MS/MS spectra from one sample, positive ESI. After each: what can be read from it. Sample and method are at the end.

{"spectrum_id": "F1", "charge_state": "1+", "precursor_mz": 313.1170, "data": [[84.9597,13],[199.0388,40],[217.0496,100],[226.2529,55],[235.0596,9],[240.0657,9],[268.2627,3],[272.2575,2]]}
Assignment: Unassigned. RT = 360 s

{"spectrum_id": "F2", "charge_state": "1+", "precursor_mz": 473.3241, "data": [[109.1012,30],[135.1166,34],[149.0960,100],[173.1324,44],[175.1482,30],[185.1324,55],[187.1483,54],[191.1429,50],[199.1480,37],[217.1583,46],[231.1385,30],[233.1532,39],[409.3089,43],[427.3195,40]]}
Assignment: Fragment formulas: 187.1483 C14H19+, 185.1324 C14H17+, 149.0960 C10H13O+. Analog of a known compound (C=C(C)C1CCC2(C(=O)O)CCC3(C)C(CCC4C5(C)CCC(=O)C(C)(C)C5C(O)CC43C)C12); mass difference +1.9793, +O -CH2. Ion C29H45O5+, neutral C29H44O5. The link is tentative. RT = 351 s

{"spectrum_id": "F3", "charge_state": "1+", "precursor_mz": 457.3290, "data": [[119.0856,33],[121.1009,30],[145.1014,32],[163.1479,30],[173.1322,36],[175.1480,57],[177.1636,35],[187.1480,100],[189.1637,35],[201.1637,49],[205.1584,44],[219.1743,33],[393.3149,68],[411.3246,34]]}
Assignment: Main product ions: 393.3149 C28H41O+, 201.1637 C15H21+, 187.1480 C14H19+, 175.1480 C13H19+. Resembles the [M+H]+ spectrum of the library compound (C=C(C)C1CCC2(C(=O)O)CCC3(C)C(CCC4C5(C)CCC(=O)C(C)(C)C5C(O)CC43C)C12, m/z 471.3469); the precursor differs by -CH2. That gives C29H44O4 ([M+H]+). The link is tentative. RT = 318 s

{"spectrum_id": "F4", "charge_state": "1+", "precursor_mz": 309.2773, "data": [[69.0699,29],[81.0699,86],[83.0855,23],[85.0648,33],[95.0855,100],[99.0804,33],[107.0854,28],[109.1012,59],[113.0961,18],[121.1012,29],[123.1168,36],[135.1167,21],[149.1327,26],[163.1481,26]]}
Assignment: Main product ions: 123.1168 C9H15+, 109.1012 C8H13+, 99.0804 C6H11O+, 95.0855 C7H11+, 85.0648 C5H9O+, 81.0699 C6H9+. Composition C20H37O2+; not identified further. Likely class: Fatty Acyls. RT = 360 s

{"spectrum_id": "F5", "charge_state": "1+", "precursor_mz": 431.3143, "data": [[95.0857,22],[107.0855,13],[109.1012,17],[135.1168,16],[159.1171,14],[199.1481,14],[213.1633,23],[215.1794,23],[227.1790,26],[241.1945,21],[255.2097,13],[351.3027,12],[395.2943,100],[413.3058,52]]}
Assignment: Main product ions: 413.3058 C27H41O3+, 395.2943 C27H39O2+, 227.1790 C17H23+. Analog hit: 5beta-Bufol | CC(CCCC(C)(O)CO)C1CCC2C3C(O)CC4CC(O)CCC4(C)C3CC(O)C12C | [M+H-2H2O]+ | delta +13.9793 | +O -H2. That gives C27H43O4+. The formula is firmer than the structure. RT = 370 s

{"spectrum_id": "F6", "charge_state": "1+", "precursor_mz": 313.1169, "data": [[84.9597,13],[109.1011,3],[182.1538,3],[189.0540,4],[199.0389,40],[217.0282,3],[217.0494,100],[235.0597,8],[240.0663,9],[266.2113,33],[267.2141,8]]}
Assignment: Not annotated. RT = 314 s

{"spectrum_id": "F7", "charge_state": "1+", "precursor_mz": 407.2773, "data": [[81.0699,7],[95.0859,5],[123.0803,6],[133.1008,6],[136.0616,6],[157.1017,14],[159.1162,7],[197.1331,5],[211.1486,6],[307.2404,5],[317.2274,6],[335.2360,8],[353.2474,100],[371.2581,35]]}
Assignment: Composition C24H39O5+; not identified further. Likely class: Steroids and steroid derivatives. RT = 305 s

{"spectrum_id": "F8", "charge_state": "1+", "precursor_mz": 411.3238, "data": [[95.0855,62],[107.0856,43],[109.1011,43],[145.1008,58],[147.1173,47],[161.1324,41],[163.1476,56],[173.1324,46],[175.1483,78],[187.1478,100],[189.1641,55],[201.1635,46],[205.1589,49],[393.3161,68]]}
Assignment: Main product ions: 393.3161 C28H41O+, 187.1478 C14H19+, 175.1483 C13H19+, 95.0855 C7H11+. Composition C28H43O2+; not identified further. Co-elutes with F3, which gives this ion as a fragment: possibly formed in the source. RT = 318 s

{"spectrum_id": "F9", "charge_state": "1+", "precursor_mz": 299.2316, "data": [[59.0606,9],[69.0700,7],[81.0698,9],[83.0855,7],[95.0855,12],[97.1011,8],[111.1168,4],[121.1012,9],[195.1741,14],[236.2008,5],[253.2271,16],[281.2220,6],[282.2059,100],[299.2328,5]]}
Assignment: Main product ions: 282.2059 C16H28NO3+, 253.2271 C15H29N2O+, 195.1741 C13H23O+, 121.1012 C9H13+, 95.0855 C7H11+, 59.0606 C2H7N2+. Composition C16H31N2O3+; not identified further. Likely class: Carboxylic acids and derivatives. RT = 324 s

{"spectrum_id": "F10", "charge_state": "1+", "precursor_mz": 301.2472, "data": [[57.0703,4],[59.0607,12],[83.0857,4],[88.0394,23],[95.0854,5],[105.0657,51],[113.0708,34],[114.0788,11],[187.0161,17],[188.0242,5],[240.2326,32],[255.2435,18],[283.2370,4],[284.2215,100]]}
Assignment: Assigned ions: 284.2215 C16H30NO3+, 255.2435 C15H31N2O+, 240.2326 C15H30NO+, 113.0708 C5H9N2O+, 105.0657 C3H9N2O2+, 88.0394 C3H6NO2+. Likely formula C16H32N2O3 ([M+H]+, ion C16H33N2O3+). Likely class: Carboxylic acids and derivatives. RT = 329 s

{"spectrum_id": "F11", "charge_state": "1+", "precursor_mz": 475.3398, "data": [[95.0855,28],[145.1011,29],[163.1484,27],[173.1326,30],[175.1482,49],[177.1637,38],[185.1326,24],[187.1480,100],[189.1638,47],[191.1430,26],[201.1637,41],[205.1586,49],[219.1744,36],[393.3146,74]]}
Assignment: Main product ions: 393.3146 C28H41O+, 205.1586 C14H21O+, 201.1637 C15H21+, 189.1638 C14H21+, 187.1480 C14H19+, 175.1482 C13H19+. Likely formula C29H46O5 ([M+H]+, ion C29H47O5+). Likely class: Prenol lipids. RT = 317 s

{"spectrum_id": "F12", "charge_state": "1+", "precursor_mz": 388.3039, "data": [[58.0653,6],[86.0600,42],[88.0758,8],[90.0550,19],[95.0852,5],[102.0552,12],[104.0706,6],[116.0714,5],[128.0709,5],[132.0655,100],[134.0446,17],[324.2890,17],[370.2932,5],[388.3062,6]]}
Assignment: Fragments: 324.2890 C20H38NO2+, 132.0655 C5H10NO3+, 90.0550 C3H8NO2+, 86.0600 C4H8NO+. Likely formula C21H41NO5 ([M+H]+, ion C21H42NO5+). RT = 365 s

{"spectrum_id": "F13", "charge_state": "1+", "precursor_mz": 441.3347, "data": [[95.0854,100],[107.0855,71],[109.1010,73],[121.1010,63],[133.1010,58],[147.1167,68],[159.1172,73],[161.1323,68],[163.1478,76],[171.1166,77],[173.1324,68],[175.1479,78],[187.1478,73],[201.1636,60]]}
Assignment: Fragments: 175.1479 C13H19+, 171.1166 C13H15+, 163.1478 C12H19+, 95.0854 C7H11+. Level 3: related to the [M+H-H2O]+ ion of 24-oxocholesterol (LMST01010133), CC(C)C(=O)CCC(C)C1CCC2C3CC=C4CC(O)CCC4(C)C3CCC12C, with +C2H2O2 (+58.0055 Da). That gives C29H45O3+. The formula is firmer than the structure. RT = 343 s

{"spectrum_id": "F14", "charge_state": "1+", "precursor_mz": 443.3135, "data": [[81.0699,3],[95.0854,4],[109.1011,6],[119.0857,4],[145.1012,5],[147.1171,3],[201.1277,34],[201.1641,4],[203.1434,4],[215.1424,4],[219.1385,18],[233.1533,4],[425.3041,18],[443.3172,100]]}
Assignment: Composition C28H43O4+; not identified further. RT = 352 s

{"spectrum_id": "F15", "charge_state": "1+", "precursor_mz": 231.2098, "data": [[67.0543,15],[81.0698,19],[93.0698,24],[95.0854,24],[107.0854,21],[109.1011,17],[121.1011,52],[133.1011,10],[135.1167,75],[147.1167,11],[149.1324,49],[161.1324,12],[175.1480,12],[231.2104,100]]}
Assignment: Main product ions: 149.1324 C11H17+, 135.1167 C10H15+, 121.1011 C9H13+, 107.0854 C8H11+, 95.0854 C7H11+, 93.0698 C7H9+. Composition C17H27+; not identified further. RT = 374 s.
Ranked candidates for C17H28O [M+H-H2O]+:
OC1(C2CCC3CCCCC3C2)C2CCCCC21 (9%)
8-(cyclohepten-1-yl)spiro[4.5]decan-8-ol, OC1(C2=CCCCCC2)CCC2(CCCC2)CC1 (5%)
di(cycloocten-1-yl)methanol, OC(C1=CCCCCCC1)C1=CCCCCCC1 (4%)
not listed (82%)

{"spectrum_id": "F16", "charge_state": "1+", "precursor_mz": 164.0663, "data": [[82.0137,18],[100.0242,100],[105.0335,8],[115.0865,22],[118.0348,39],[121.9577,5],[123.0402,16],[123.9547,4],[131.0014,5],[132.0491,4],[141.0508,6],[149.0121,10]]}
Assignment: Unknown. RT = 350 s

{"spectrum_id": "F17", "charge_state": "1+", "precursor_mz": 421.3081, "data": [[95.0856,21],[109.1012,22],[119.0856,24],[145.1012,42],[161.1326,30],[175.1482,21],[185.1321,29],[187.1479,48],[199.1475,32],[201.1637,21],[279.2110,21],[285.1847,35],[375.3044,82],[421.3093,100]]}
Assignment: Main product ions: 375.3044 C28H39+, 285.1847 C19H25O2+, 187.1479 C14H19+, 145.1012 C11H13+. Composition C29H41O2+; not identified further. RT = 336 s

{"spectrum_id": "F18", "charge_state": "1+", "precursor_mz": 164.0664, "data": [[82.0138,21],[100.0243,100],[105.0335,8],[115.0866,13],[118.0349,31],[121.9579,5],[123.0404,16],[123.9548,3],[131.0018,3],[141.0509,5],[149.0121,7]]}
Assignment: Not annotated. RT = 368 s

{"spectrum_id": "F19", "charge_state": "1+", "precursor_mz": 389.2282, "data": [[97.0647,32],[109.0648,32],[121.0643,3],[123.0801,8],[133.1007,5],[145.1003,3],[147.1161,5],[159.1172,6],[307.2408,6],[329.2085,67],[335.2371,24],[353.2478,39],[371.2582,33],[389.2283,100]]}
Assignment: Main product ions: 329.2085 C19H30NaO3+, 109.0648 C7H9O+. Likely formula C21H34O5 ([M+Na]+, ion C21H34NaO5+). RT = 359 s

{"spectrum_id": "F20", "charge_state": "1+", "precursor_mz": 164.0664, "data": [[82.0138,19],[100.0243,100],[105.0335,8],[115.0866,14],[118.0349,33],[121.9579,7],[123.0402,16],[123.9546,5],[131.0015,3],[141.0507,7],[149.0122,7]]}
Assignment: Unknown. RT = 315 s

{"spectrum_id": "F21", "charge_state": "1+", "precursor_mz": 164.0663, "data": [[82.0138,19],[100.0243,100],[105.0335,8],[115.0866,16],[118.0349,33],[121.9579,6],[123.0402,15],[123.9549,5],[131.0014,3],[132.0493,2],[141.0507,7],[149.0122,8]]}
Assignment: Unassigned. RT = 309 s

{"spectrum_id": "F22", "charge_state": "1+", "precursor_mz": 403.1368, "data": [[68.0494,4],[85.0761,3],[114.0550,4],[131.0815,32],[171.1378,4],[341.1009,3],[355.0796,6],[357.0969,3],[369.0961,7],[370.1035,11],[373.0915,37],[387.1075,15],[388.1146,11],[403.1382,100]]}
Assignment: Fragment formulas: 387.1075 C20H19O8+, 373.0915 C19H17O8+, 369.0961 C20H17O7+, 357.0969 C19H17O7+, 341.1009 C19H17O6+. Likely formula C21H22O8 ([M+H]+, ion C21H23O8+). Likely class: Flavonoids. RT = 339 s.
Ranked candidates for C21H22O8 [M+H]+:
Hexamethylquercetagetin, COc1ccc(-c2oc3cc(OC)c(OC)c(OC)c3c(=O)c2OC)cc1OC (8%)
Nobiletin, COc1ccc(-c2cc(=O)c3c(OC)c(OC)c(OC)c(OC)c3o2)cc1OC (7%)
COc1ccc(OC)c(-c2cc(=O)c3c(OC)c(OC)c(OC)c(OC)c3o2)c1 (5%)
not listed (80%)

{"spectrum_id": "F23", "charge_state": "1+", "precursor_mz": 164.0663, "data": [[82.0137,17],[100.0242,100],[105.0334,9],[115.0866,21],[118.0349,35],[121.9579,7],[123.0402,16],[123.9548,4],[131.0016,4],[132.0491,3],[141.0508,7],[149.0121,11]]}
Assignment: Not annotated. RT = 304 s

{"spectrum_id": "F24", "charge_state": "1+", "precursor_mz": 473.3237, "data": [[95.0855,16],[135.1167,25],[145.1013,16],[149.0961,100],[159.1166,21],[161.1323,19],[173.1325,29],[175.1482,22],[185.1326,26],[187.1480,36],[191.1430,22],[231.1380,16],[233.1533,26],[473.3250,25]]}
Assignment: Fragments: 187.1480 C14H19+, 149.0961 C10H13O+. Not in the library, but it fragments like a known compound (C=C(C)C1CCC2(C(=O)O)CCC3(C)C(CCC4C5(C)CCC(=O)C(C)(C)C5C(O)CC43C)C12) offset by +1.9793 = +O -CH2. So [M+H]+ of C29H44O5. Treat the relationship as a lead only. RT = 321 s

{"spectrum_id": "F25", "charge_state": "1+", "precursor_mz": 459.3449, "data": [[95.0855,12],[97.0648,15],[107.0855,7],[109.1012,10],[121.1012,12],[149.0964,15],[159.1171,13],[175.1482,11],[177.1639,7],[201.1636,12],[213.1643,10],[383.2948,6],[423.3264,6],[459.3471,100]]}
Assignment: Fragment formulas: 159.1171 C12H15+, 149.0964 C10H13O+, 97.0648 C6H9O+, 95.0855 C7H11+. Composition C29H47O4+; not identified further. RT = 369 s

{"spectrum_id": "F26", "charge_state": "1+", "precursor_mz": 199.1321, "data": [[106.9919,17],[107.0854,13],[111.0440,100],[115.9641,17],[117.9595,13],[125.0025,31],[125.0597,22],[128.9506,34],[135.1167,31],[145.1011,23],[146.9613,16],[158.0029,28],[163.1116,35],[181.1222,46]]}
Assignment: Fragments: 181.1222 C11H17O2+, 163.1116 C11H15O+, 145.1011 C11H13+, 135.1167 C10H15+, 125.0597 C7H9O2+, 111.0440 C6H7O2+. Likely formula C11H18O3 ([M+H]+, ion C11H19O3+). RT = 327 s

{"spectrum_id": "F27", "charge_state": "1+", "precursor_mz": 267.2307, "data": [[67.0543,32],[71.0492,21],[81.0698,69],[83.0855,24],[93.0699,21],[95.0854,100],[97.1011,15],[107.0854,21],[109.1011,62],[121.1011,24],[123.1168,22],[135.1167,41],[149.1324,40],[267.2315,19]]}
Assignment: Assigned ions: 109.1011 C8H13+, 95.0854 C7H11+, 81.0698 C6H9+. Level 3: related to FA 20:2, with -C3H6 (-42.0470 Da). Formula C17H30O2, [M+H]+. Most simply C3H6 fewer (shorter chain), position undetermined. The link is tentative. RT = 374 s

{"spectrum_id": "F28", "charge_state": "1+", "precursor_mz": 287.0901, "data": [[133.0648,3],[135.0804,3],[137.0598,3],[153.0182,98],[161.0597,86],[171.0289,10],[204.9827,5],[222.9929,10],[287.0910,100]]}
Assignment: Peaks explained: 171.0289 C7H7O5+, 161.0597 C10H9O2+, 153.0182 C7H5O4+. isosakuranetin, C16H14O5, [M+H]+, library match (level 2). SMILES COc1ccc(C2CC(=O)c3c(O)cc(O)cc3O2)cc1. (Phenylpropanoids and polyketides / Flavonoids). RT = 341 s

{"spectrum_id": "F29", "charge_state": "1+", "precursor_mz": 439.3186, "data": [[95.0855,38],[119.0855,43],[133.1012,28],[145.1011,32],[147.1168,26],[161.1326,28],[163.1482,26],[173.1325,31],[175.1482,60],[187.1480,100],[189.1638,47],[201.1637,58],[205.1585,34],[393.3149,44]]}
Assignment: Fragments: 201.1637 C15H21+, 189.1638 C14H21+, 187.1480 C14H19+, 175.1482 C13H19+. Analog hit: 3-Hydroxy-11-ursen-28,13-olide | CC1CCC23CCC4(C)C5(C)CCC6C(C)(C)C(O)CCC6(C)C5C=CC4(OC2=O)C3C1C | [M+H-H2O]+ | delta +1.9793 | +O -CH2. Ion formula C29H43O3+. Treat the relationship as a lead only. RT = 317 s

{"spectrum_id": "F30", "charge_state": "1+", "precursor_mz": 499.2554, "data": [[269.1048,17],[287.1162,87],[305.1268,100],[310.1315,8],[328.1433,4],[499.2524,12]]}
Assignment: Unknown. RT = 303 s

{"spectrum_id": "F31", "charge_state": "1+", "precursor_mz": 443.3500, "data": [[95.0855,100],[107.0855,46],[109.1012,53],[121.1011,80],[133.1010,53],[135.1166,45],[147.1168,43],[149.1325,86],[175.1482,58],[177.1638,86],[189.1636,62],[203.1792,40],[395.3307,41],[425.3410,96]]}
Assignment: Main product ions: 425.3410 C29H45O2+, 189.1636 C14H21+, 177.1638 C13H21+, 149.1325 C11H17+, 121.1011 C9H13+, 95.0855 C7H11+. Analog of Soyaspongenol C (CC1(C)C=CC2(C)CCC3(C)C(=CCC4C5(C)CCC(O)C(C)(CO)C5CCC43C)C2C1); mass difference +1.9793, +O -CH2. That gives C29H46O3 ([M+H]+). The link is tentative. RT = 385 s

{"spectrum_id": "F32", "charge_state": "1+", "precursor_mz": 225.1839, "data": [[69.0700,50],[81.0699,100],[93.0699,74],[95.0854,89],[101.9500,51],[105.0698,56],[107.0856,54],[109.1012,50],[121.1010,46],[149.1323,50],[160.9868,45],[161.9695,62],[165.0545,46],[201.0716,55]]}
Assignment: Composition C14H25O2+; not identified further. RT = 343 s

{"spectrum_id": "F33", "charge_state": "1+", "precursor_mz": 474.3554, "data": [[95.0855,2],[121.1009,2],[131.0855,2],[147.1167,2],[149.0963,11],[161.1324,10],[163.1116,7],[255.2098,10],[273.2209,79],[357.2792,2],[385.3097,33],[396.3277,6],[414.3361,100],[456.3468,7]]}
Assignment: Peaks explained: 414.3361 C27H44NO2+, 273.2209 C19H29O+. Composition C29H48NO4+; not identified further. Likely class: Steroids and steroid derivatives. RT = 302 s

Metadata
Organism or sample type: Gorilla gorilla
Mass spectrometer: Q Exactive
Run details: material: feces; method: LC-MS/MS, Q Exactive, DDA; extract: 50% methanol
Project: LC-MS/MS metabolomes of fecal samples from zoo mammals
